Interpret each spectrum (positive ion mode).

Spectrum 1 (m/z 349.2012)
81.0701 -> 27 C6H9+; 93.0699 -> 25 C7H9+;
95.0491 -> 19 C6H7O+; 95.0855 -> 35 C7H11+;
97.0648 -> 18 C6H9O+; 105.0699 -> 24 C8H9+;
107.0856 -> 39 C8H11+; 109.0649 -> 22 C7H9O+;
109.1013 -> 27 C8H13+; 119.0856 -> 32 C9H11+;
121.1012 -> 28; 123.0805 -> 25;
131.0855 -> 21 C10H11+; 133.1010 -> 31;
137.0963 -> 23 C9H13O+; 145.1013 -> 30 C11H13+;
147.1168 -> 23 C11H15+; 149.0962 -> 20 C10H13O+;
151.0753 -> 19 C9H11O2+ (C11H18O3 lost); 157.1014 -> 26 C12H13+ (C8H16O5 lost);
159.1170 -> 25 C12H15+ (C8H14O5 lost); 161.0960 -> 22 C11H13O+ (C9H16O4 lost);
165.0912 -> 20 C10H13O2+ (C10H16O3 lost); 171.1168 -> 19 C13H15+ (C7H14O5 lost);
173.1321 -> 20 C13H17+ (C7H12O5 lost); 187.1120 -> 21 C13H15O+ (C7H14O4 lost);
201.1273 -> 19 C14H17O+ (C6H12O4 lost); 243.1741 -> 22 C17H23O+ (C3H6O4 lost);
271.1692 -> 26 C18H23O2+ (C2H6O3 lost); 285.1848 -> 54 C19H25O2+ (CH2O2 + H2O lost);
289.1794 -> 21 C18H25O3+ (C2H4O2 lost); 303.1954 -> 35 C19H27O3+ (CH2O2 lost);
313.1798 -> 37 C20H25O3+ (2 H2O lost); 314.1818 -> 19;
331.1904 -> 70 C20H27O4+ (H2O lost); 349.2002 -> 100 C20H29O5+ (precursor)
Interpretation: Ion C20H29O5+, likely [M+H]+ of C20H28O5; structure open. Confidence 0.88. Retention time: 513 s.

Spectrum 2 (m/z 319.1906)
81.0700 -> 23 C6H9+; 93.0699 -> 26 C7H9+;
95.0492 -> 18 C6H7O+; 95.0855 -> 31 C7H11+;
105.0698 -> 22 C8H9+; 107.0855 -> 40 C8H11+;
109.0648 -> 18 C7H9O+; 109.1012 -> 28 C8H13+;
111.0805 -> 18 C7H11O+; 119.0855 -> 32 C9H11+;
121.1011 -> 30; 123.0805 -> 18;
125.0961 -> 17 C8H13O+ (C11H14O3 lost); 131.0857 -> 16 C10H11+ (C9H16O4 lost);
133.1012 -> 29; 145.1012 -> 28 C11H13+ (C8H14O4 lost);
147.1168 -> 18 C11H15+ (C8H12O4 lost); 149.0961 -> 18 C10H13O+ (C9H14O3 lost);
157.1014 -> 23 C12H13+ (C7H14O4 lost); 159.1170 -> 24 C12H15+ (C7H12O4 lost);
161.0961 -> 18 C11H13O+ (C8H14O3 lost); 163.1117 -> 20 C11H15O+ (C8H12O3 lost);
171.1168 -> 26 C13H15+ (C6H12O4 lost); 173.1323 -> 20 C13H17+ (C6H10O4 lost);
175.1116 -> 17 C12H15O+ (C7H12O3 lost); 185.1322 -> 19 C14H17+ (C5H10O4 lost);
189.1274 -> 17 C13H17O+ (C6H10O3 lost); 203.1433 -> 17 C14H19O+ (C5H8O3 lost);
255.1744 -> 18 C18H23O+ (CH2O2 + H2O lost); 273.1853 -> 30 C18H25O2+ (CH2O2 lost);
283.1695 -> 22 C19H23O2+ (2 H2O lost); 283.2058 -> 17;
301.1436 -> 21; 301.1800 -> 53 C19H25O3+ (H2O lost);
301.2161 -> 35; 319.1900 -> 100 C19H27O4+ (precursor)
Interpretation: The ion is C19H27O4+. Confidence 1.00. Retention time: 514 s.

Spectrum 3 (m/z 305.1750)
81.0701 -> 26 C6H9+; 85.0649 -> 16 C5H9O+;
93.0700 -> 20 C7H9+; 95.0492 -> 16 C6H7O+;
95.0856 -> 27 C7H11+; 105.0700 -> 19 C8H9+;
107.0856 -> 33 C8H11+ (C10H14O4 lost); 109.0648 -> 19 C7H9O+ (C11H16O3 lost);
109.1013 -> 26 C8H13+ (C10H12O4 lost); 119.0857 -> 21 C9H11+ (C9H14O4 lost);
121.1012 -> 22; 123.0805 -> 15;
133.1012 -> 26; 135.0804 -> 20;
135.1169 -> 16 C10H15+ (C8H10O4 lost); 145.1010 -> 24 C11H13+ (C7H12O4 lost);
147.1166 -> 17 C11H15+ (C7H10O4 lost); 149.0960 -> 18 C10H13O+ (C8H12O3 lost);
151.1115 -> 15 C10H15O+ (C8H10O3 lost); 157.1013 -> 22 C12H13+ (C6H12O4 lost);
159.1168 -> 23 C12H15+ (C6H10O4 lost); 161.0959 -> 22 C11H13O+ (C7H12O3 lost);
161.1324 -> 15 C12H17+ (C6H8O4 lost); 171.1170 -> 19 C13H15+ (C5H10O4 lost);
173.1326 -> 15 C13H17+ (C5H8O4 lost); 187.1116 -> 16 C13H15O+ (C5H10O3 lost);
189.1274 -> 20 C13H17O+ (C5H8O3 lost); 199.1478 -> 16 C15H19+ (C3H6O4 lost);
227.1431 -> 19 C16H19O+ (C2H6O3 lost); 228.1963 -> 30;
245.1534 -> 29 C16H21O2+ (C2H4O2 lost); 259.1699 -> 34 C17H23O2+ (CH2O2 lost);
269.1539 -> 20 C18H21O2+ (2 H2O lost); 287.1648 -> 65 C18H23O3+ (H2O lost);
287.2006 -> 26; 305.1748 -> 100 C18H25O4+ (precursor)
Interpretation: The ion is C18H25O4+. Confidence 1.00. Retention time: 514 s.

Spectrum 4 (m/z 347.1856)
81.0701 -> 22 C6H9+; 93.0699 -> 17 C7H9+;
95.0855 -> 25 C7H11+; 107.0856 -> 25 C8H11+;
109.0648 -> 17 C7H9O+; 109.1012 -> 19 C8H13+;
119.0856 -> 20 C9H11+; 121.0648 -> 13 C8H9O+;
121.1012 -> 19; 123.0805 -> 18;
133.1011 -> 17; 135.0804 -> 18;
145.1012 -> 21 C11H13+; 147.0805 -> 13 C10H11O+;
149.0963 -> 16 C10H13O+ (C10H14O4 lost); 151.0755 -> 13 C9H11O2+ (C11H16O3 lost);
157.1013 -> 16 C12H13+ (C8H14O5 lost); 159.1167 -> 16 C12H15+ (C8H12O5 lost);
161.0961 -> 16 C11H13O+ (C9H14O4 lost); 171.1164 -> 15 C13H15+ (C7H12O5 lost);
175.1117 -> 14 C12H15O+ (C8H12O4 lost); 187.1114 -> 14 C13H15O+ (C7H12O4 lost);
199.1118 -> 14 C14H15O+ (C6H12O4 lost); 213.1272 -> 14 C15H17O+ (C5H10O4 lost);
227.1435 -> 15 C16H19O+ (C4H8O4 lost); 241.1588 -> 15 C17H21O+ (C3H6O4 lost);
255.1394 -> 13; 269.1537 -> 20 C18H21O2+ (C2H6O3 lost);
283.1691 -> 29 C19H23O2+ (CH2O2 + H2O lost); 287.1638 -> 52 C18H23O3+ (C2H4O2 lost);
301.1798 -> 28 C19H25O3+ (CH2O2 lost); 311.1643 -> 17 C20H23O3+ (2 H2O lost);
315.1594 -> 58 C19H23O4+ (CH4O lost); 329.1385 -> 13;
329.1747 -> 55 C20H25O4+ (H2O lost); 347.1840 -> 100 C20H27O5+ (precursor)
Interpretation: The ion is C20H27O5+. Confidence 1.00. Retention time: 513 s.

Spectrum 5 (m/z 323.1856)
81.0700 -> 69 C6H9+; 93.0700 -> 78 C7H9+;
95.0856 -> 100 C7H11+; 97.0648 -> 53 C6H9O+;
99.0441 -> 73 C5H7O2+; 105.0698 -> 66 C8H9+;
107.0856 -> 95 C8H11+; 109.0649 -> 56 C7H9O+;
109.1013 -> 100 C8H13+; 115.0753 -> 64 C6H11O2+;
119.0855 -> 99 C9H11+; 121.1011 -> 80;
123.0803 -> 64; 125.0964 -> 43 C8H13O+ (C10H14O4 lost);
131.0854 -> 42 C10H11+ (C8H16O5 lost); 133.1011 -> 74;
135.0805 -> 53; 135.1167 -> 52 C10H15+ (C8H12O5 lost);
137.0961 -> 44 C9H13O+ (C9H14O4 lost); 145.1015 -> 59 C11H13+ (C7H14O5 lost);
147.1169 -> 52 C11H15+ (C7H12O5 lost); 149.0963 -> 67 C10H13O+ (C8H14O4 lost);
151.1115 -> 50 C10H15O+ (C8H12O4 lost); 157.1011 -> 53 C12H13+ (C6H14O5 lost);
159.1167 -> 57 C12H15+ (C6H12O5 lost); 161.0962 -> 64 C11H13O+ (C7H14O4 lost);
171.1169 -> 43 C13H15+ (C5H12O5 lost); 179.1070 -> 54 C11H15O2+ (C7H12O3 lost);
245.1542 -> 59 C16H21O2+ (C2H6O3 lost); 259.1693 -> 60 C17H23O2+ (CH2O2 + H2O lost);
263.1655 -> 43; 277.1798 -> 44 C17H25O3+ (CH2O2 lost);
287.1638 -> 75 C18H23O3+ (2 H2O lost); 305.1740 -> 81 C18H25O4+ (H2O lost);
305.2587 -> 62; 323.1833 -> 72 C18H27O5+ (precursor)
Interpretation: Best ion formula, uncertain: C18H27O5+. Confidence 0.82. Retention time: 514 s.

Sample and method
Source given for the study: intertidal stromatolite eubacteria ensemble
Mass spectrometer: Q Exactive
Study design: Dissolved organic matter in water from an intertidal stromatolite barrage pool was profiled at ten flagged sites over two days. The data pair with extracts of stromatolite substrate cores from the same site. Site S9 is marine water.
Run details: setting: stromatolite barrage pool; method: C18 reverse phase, positive ESI, Q Exactive; site: S5; material: pool water (dissolved organic matter)
Study: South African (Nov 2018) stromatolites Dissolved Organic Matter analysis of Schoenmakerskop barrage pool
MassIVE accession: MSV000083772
